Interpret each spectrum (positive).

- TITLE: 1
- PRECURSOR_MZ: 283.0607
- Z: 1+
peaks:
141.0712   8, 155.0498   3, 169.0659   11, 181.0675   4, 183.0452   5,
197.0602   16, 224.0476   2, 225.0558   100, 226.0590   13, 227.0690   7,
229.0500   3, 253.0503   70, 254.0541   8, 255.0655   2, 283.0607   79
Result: Main product ions: 253.0503 C15H9O4+, 225.0558 C14H9O3+, 197.0602 C13H9O2+, 169.0659 C12H9O+. Ion C16H11O5+, likely [M+H]+ of C16H10O5; structure open. Observed at 283 s.
Chance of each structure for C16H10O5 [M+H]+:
Pseudobaptigenin, O=c1c(-c2ccc3c(c2)OCO3)coc2cc(O)ccc12, p=21%
Dehydromaackiain, Oc1ccc2c(c1)OCc1c-2oc2cc3c(cc12)OCO3, p=6%
other, p=73%

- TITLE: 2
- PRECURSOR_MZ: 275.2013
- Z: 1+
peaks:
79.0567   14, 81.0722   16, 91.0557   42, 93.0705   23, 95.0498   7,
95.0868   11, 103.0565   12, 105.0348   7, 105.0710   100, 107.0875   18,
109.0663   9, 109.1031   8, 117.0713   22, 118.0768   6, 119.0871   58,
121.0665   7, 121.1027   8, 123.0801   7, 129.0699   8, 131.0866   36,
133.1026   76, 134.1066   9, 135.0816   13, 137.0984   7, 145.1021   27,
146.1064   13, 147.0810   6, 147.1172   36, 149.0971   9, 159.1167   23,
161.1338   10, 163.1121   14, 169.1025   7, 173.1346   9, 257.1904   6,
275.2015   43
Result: Peaks explained: 133.1026 C10H13+, 105.0710 C8H9+. The ion is C18H27O2+. Class: Fatty Acyls. Observed at 270 s.

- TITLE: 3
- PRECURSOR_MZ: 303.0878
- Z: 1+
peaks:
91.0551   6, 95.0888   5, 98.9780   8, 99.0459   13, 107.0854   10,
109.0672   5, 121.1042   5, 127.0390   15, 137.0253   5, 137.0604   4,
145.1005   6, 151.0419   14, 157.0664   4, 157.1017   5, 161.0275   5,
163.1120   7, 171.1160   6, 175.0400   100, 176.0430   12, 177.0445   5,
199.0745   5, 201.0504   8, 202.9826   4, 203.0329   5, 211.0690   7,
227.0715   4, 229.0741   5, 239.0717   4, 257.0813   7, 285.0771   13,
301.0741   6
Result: The ion is C16H15O6+. Observed at 240 s.

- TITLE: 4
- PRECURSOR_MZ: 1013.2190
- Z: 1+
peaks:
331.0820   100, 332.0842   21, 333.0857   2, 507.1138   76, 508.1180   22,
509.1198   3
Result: The ion is C46H45O26+. Observed at 225 s.

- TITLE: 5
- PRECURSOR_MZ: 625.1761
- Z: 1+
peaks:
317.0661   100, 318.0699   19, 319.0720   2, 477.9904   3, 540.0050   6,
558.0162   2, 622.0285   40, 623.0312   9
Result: The ion is C28H33O16+. Observed at 215 s.

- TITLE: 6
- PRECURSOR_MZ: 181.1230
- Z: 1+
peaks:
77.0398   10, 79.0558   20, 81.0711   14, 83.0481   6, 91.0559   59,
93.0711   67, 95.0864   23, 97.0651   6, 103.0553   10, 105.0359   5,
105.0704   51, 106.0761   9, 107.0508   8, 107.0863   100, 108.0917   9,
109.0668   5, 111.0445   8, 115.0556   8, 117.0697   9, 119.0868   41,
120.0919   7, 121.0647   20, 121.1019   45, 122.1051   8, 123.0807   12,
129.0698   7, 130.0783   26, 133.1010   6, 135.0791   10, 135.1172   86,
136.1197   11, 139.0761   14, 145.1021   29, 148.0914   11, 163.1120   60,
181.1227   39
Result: The precursor loses CH2O2 (formic acid (or H2O + CO)) to 135.1172, C3H6O2 (methyl acetate or propionic acid) to 107.0863. [M+H]+ of C11H16O2. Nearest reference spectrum Dihydroactinidiolide, CC1(C)CCCC2(C)OC(=O)C=C12; the fit is partial, so an isomer is as likely. Observed at 279 s.

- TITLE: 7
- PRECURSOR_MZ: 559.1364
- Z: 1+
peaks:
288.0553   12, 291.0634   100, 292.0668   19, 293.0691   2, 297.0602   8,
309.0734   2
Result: The ion is C32H24NaO8+. Observed at 286 s.

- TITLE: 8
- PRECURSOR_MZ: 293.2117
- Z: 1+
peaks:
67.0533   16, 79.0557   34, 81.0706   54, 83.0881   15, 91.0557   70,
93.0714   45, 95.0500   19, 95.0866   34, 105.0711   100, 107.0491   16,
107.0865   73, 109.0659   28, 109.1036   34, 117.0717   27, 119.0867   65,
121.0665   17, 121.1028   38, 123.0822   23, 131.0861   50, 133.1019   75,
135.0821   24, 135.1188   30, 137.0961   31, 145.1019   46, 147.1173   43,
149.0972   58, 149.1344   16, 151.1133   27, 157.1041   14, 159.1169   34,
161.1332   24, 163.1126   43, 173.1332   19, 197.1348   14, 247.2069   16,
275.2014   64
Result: The ion is C18H29O3+. Observed at 270 s.

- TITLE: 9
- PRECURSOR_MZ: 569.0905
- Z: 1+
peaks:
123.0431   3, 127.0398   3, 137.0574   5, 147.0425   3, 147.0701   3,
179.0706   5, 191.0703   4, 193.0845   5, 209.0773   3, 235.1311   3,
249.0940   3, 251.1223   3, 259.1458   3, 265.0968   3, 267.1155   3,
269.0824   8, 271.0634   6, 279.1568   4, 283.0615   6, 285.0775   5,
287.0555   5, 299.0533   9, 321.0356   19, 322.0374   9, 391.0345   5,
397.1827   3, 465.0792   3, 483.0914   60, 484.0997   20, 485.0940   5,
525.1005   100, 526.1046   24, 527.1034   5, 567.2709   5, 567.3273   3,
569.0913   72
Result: Fragment formulas: 525.1005 C24H22NaO12+, 483.0914 C22H20NaO11+. The ion is C25H22NaO14+. Observed at 263 s.

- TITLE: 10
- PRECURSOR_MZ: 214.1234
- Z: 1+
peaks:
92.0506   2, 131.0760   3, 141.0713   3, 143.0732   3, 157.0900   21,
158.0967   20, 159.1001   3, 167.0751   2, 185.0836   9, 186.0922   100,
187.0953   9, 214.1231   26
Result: Fragment formulas: 186.0922 C12H12NO+, 158.0967 C11H12N+. Ion C14H16NO+, likely [M+H]+ of C14H15NO; structure open. Observed at 217 s.

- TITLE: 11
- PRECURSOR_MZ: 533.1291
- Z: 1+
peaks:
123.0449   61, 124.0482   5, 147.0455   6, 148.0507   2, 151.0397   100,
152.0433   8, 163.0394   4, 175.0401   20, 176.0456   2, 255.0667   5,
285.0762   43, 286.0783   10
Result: Peaks explained: 285.0762 C16H13O5+, 175.0401 C10H7O3+, 151.0397 C8H7O3+, 123.0449 C7H7O2+. Neutral formula C25H24O13 ([M+H]+); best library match Maackiain-3-O-glucosyl-6''-O-malonate, SMILES O=C(O)CC(=O)OCC1OC(Oc2ccc3c(c2)OCC2c4cc5c(cc4OC32)OCO5)C(O)C(O)C1O. Stereochemistry is not determined. Observed at 258 s.

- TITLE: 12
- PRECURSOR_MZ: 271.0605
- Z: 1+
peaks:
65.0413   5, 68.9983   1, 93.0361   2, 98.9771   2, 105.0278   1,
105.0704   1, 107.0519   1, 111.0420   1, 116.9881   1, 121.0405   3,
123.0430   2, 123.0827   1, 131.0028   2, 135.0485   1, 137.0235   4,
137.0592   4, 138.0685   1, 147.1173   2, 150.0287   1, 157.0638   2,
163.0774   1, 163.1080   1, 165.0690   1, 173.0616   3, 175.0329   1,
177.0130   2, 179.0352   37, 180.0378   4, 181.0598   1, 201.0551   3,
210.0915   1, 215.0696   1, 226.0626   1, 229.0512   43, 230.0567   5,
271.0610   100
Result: The ion is C15H11O5+. Observed at 241 s.

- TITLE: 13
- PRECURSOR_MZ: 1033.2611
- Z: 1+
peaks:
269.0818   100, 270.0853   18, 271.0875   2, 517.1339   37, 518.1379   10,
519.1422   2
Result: The ion is C50H49O24+. Observed at 249 s.
Chance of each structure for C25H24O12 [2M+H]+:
6'-Malonyl Ononin, COc1ccc(-c2coc3cc(OC4OC(COC(=O)CC(=O)O)C(O)C(O)C4O)ccc3c2=O)cc1, p=30%
other, p=70%

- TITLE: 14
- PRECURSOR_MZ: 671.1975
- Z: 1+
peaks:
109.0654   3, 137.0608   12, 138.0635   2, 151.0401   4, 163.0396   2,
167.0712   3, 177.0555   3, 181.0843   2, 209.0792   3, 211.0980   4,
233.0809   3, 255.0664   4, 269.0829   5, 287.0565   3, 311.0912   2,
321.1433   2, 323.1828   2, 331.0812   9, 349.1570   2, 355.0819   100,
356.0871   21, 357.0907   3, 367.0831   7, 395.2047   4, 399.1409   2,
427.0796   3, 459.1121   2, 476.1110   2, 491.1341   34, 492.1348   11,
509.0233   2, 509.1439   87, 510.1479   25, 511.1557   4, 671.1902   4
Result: The ion is C33H35O15+. Observed at 217 s.

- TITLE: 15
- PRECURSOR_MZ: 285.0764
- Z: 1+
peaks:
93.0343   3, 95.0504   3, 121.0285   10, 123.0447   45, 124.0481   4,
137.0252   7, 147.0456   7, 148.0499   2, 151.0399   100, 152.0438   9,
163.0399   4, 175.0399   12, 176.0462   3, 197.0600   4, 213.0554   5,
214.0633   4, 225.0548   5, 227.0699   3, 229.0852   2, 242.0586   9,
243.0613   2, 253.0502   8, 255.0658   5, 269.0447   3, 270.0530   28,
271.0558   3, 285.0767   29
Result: Level 3: C16H12O5 | [M+H]+ | inermin or isomer | c12cc3c(cc1OCO2)C1COc2cc(O)ccc2C1O3. Observed at 244 s.

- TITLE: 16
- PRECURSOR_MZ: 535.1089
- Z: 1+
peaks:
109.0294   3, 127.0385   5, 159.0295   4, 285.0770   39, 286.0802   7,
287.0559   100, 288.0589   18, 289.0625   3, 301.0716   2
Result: C24H22O14, [M+H]+: Luteolin 7-O-(6''-malonylglucoside) or an isomer (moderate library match). O=C(O)CC(=O)OCC1OC(Oc2cc(O)c3c(=O)cc(-c4ccc(O)c(O)c4)oc3c2)C(O)C(O)C1O. Observed at 223 s.

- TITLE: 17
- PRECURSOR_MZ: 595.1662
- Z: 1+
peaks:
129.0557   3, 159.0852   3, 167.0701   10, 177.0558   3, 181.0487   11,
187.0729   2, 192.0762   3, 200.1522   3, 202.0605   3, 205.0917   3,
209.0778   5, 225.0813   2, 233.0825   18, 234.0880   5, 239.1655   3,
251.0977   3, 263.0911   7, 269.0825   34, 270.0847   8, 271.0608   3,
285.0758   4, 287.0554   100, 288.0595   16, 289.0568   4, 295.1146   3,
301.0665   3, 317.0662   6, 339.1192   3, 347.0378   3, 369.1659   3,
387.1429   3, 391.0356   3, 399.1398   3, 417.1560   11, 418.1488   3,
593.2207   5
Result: The ion is C27H31O15+. Class: Flavonoids. Observed at 213 s.

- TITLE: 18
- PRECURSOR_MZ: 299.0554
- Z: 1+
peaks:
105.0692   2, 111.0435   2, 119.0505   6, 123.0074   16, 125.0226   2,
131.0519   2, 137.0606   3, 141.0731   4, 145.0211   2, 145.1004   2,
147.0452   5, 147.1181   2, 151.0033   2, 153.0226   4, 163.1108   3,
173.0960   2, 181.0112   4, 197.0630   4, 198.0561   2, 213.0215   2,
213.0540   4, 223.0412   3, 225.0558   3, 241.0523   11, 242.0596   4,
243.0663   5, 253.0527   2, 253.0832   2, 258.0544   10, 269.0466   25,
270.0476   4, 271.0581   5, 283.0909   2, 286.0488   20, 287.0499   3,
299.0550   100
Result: Fragment formulas: 269.0466 C15H9O5+, 241.0523 C14H9O4+, 147.0452 C9H7O2+, 119.0505 C8H7O+. The ion is C16H11O6+. Observed at 223 s.
Chance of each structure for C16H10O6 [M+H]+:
Irilone, O=c1c(-c2ccc(O)cc2)coc2cc3c(c(O)c12)OCO3, p=27%
O=C1C(=Cc2ccc3c(c2)OCO3)Oc2cc(O)cc(O)c21, p=19%
Irisone B, O=c1c(-c2ccccc2O)coc2cc3c(c(O)c12)OCO3, p=9%
5-hydroxypseudobaptigenin, O=c1c(-c2ccc3c(c2)OCO3)coc2cc(O)cc(O)c12, p=7%
other, p=38%

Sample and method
Sample origin: Ceratotherium simum simum
MS platform: maXis
Study design: Untargeted metabolomics of fecal extracts from southern white rhinoceros sampled as numbered animals and wells.
Sample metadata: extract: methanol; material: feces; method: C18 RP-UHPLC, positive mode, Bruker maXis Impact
Title: SD Zoo - TheWilds - Maxis
